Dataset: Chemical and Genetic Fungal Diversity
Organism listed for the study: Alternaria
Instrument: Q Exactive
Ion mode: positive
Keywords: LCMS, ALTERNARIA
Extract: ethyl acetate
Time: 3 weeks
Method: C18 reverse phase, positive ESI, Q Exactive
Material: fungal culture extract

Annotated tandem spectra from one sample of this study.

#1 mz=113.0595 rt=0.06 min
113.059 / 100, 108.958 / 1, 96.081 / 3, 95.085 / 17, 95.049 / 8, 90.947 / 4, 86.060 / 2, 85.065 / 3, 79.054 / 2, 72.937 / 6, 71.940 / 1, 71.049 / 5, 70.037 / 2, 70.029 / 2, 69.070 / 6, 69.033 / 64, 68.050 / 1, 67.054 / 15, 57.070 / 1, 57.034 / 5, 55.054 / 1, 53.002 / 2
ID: The ion is C6H9O2+.
Candidates for C6H10O3 [M+H-H2O]+, with the chance of each: (Hydroxyethyl)methacrylate, C=C(C)C(=O)OCCO, p=0.14; other, p=0.86

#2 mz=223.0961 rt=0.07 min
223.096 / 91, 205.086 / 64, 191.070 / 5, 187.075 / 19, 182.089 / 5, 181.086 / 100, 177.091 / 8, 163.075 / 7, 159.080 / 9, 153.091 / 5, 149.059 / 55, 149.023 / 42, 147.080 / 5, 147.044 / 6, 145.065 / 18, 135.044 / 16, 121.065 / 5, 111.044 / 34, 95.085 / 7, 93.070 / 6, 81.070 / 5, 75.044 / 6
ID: The ion is C12H15O4+.

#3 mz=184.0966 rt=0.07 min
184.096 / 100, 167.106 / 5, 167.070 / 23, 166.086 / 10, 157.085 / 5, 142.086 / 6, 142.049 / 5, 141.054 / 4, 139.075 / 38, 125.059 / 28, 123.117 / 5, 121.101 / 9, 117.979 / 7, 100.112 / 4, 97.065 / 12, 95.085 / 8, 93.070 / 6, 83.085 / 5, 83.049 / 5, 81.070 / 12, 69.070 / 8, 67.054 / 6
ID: The ion is C9H14NO3+.

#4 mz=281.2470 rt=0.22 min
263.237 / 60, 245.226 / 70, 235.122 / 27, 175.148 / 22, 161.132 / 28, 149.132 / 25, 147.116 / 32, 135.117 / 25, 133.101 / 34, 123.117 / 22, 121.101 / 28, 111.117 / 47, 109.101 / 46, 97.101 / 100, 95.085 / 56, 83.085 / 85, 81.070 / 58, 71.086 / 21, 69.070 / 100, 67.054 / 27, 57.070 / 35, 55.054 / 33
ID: The ion is C18H33O2+. Class: Fatty Acyls.

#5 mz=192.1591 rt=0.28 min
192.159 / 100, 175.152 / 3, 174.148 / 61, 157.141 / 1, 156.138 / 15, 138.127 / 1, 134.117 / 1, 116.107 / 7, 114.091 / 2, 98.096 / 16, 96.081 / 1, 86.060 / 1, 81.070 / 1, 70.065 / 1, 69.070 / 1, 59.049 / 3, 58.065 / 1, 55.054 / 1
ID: Neutral formula C9H21NO3 ([M+H]+); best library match Triisopropanolamine, SMILES CC(O)CN(CC(C)O)CC(C)O.

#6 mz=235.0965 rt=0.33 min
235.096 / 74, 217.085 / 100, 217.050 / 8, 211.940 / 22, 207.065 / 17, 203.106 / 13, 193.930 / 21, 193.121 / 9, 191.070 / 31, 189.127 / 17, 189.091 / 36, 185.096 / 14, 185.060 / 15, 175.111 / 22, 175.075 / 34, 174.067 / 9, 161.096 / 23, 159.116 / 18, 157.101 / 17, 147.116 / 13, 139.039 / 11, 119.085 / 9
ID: Ion C13H15O4+, likely [M+H]+ of C13H14O4; structure open.

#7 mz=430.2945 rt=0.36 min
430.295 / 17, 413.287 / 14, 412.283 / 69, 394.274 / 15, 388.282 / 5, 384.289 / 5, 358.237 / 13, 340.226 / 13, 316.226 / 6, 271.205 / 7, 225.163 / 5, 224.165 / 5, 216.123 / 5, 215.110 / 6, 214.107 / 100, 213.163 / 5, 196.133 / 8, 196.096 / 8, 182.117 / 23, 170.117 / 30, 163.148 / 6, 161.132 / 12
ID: Level 2: C26H39NO4 | [M+H]+ | CCC(C)c1c(O)c(C(=O)C2C3C(C)CC(C)CC3C=CC2C2(C)OC2C)c(O)n1C

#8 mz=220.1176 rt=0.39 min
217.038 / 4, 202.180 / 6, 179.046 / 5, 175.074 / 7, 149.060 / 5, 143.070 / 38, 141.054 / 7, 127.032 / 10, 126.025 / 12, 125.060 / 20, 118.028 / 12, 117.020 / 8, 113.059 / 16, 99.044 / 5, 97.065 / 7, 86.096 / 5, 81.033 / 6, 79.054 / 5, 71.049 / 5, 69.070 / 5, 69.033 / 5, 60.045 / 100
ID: The ion is C9H18NO5+.

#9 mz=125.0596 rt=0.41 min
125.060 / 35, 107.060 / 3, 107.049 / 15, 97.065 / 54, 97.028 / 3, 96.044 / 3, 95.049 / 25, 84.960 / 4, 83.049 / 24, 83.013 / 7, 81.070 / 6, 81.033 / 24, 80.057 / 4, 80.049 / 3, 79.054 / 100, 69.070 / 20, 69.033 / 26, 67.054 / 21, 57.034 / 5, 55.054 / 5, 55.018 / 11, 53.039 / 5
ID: The ion is C7H9O2+.

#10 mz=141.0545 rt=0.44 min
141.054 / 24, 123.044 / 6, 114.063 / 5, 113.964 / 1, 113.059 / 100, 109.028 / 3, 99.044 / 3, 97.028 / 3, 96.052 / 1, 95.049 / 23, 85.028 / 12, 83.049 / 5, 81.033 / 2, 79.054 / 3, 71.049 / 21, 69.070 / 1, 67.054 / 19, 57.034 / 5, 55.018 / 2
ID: The ion is C7H9O3+.

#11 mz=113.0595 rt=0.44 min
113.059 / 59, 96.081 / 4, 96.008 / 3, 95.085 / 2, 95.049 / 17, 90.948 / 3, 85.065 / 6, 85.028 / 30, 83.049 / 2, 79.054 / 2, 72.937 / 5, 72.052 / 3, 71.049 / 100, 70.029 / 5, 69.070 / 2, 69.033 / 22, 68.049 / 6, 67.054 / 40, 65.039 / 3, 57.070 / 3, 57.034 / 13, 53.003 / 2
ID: The ion is C6H9O2+.

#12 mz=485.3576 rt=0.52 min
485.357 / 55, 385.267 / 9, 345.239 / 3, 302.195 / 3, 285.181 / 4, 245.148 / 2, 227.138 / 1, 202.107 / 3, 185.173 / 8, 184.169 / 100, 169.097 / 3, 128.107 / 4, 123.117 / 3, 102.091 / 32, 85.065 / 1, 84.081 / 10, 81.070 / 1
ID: Ion C26H49N2O6+, likely [M+H]+ of C26H48N2O6; structure open.
Candidates for C26H48N2O6 [M+H]+, with the chance of each: CC1(C)CC(OC(=O)CCC(=O)OC2CC(C)(C)N(CCO)C(C)(C)C2)CC(C)(C)N1CCO, p=0.49; CCON1C(C)(C)CC(OC(=O)CCC(=O)OC2CC(C)(C)N(OCC)C(C)(C)C2)CC1(C)C, p=0.05; other, p=0.46

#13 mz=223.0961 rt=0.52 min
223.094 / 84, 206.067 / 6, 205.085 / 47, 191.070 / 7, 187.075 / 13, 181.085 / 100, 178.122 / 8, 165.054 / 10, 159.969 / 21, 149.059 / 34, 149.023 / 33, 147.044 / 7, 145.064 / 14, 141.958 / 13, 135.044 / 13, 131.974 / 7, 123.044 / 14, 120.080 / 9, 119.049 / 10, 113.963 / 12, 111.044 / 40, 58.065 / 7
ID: No confident match or formula.

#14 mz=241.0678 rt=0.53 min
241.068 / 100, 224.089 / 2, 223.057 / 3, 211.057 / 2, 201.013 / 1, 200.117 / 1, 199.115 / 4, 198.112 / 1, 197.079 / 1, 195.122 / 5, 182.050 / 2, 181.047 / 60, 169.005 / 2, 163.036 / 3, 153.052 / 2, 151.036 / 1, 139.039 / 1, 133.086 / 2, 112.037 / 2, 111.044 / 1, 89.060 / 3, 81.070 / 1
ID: The ion is C9H14NaO6+.
Candidates for C9H14O6 [M+Na]+, with the chance of each: triacetin, CC(=O)OCC(COC(C)=O)OC(C)=O, p=0.10; CC(=O)OC1CC(CO)C(=O)C(O)C1O (in silico), p=0.03; other, p=0.87

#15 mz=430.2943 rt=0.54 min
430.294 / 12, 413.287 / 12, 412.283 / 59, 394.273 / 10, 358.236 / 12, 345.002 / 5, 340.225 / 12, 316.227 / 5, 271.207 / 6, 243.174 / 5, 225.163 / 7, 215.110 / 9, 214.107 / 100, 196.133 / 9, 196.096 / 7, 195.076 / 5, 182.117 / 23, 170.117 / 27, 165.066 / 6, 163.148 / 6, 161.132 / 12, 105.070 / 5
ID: C26H39NO4, [M+H]+, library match (level 2). SMILES C1C(C)CC(C)C2C1C=CC(C1(C)OC1C)C2C(=O)c1c(O)c(C(C)CC)n(C)c1O

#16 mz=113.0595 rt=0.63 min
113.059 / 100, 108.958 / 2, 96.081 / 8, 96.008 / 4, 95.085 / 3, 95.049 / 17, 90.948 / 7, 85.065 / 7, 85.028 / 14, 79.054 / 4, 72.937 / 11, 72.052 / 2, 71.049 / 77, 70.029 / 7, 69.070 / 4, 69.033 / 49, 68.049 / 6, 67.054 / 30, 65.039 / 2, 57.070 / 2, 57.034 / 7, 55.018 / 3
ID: The ion is C6H9O2+.

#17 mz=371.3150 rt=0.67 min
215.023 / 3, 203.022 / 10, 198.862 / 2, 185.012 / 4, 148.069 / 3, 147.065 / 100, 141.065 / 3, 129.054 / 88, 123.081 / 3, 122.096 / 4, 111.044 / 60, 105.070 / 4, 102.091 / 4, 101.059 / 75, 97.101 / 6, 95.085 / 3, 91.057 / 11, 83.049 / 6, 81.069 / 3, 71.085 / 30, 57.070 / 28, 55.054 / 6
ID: Level 3: C22H42O4 | [M+H]+ | Di(2-ethylhexyl) adipate or isomer | O(CC(CC)CCCC)C(=O)CCCCC(=O)OCC(CC)CCCC. Class: Lipids and lipid-like molecules / Fatty Acyls.

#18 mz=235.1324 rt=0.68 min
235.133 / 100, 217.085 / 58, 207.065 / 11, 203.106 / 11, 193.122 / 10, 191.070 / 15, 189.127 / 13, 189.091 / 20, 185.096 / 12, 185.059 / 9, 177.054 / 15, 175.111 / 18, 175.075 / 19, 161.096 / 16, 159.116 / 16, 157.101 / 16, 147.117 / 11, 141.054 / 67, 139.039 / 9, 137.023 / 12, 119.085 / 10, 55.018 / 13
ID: The ion is C14H19O3+.
Candidates for C14H18O3 [M+H]+, with the chance of each: CC=C(C)C=C(C)c1oc(=O)cc(OC)c1C, p=0.21; Phomenin B, CC=C(C)C=C(C)c1cc(OC)c(C)c(=O)o1, p=0.04; other, p=0.75

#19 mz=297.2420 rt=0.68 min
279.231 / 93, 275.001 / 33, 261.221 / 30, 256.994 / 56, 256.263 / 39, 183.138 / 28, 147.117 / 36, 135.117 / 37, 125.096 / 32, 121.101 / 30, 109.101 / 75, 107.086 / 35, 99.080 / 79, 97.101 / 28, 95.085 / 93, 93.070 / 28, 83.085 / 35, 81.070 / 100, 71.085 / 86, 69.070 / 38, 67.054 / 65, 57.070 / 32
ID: The ion is C18H33O3+.

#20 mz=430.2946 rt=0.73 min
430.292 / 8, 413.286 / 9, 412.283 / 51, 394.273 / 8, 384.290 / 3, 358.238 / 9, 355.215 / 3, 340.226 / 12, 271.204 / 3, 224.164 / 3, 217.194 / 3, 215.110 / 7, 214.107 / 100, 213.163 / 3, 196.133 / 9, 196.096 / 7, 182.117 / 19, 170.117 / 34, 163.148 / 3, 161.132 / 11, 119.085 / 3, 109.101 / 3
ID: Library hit: CCC(C)c1c(O)c(C(=O)C2C3C(C)CC(C)CC3C=CC2C2(C)OC2C)c(O)n1C; C26H39NO4; [M+H]+.
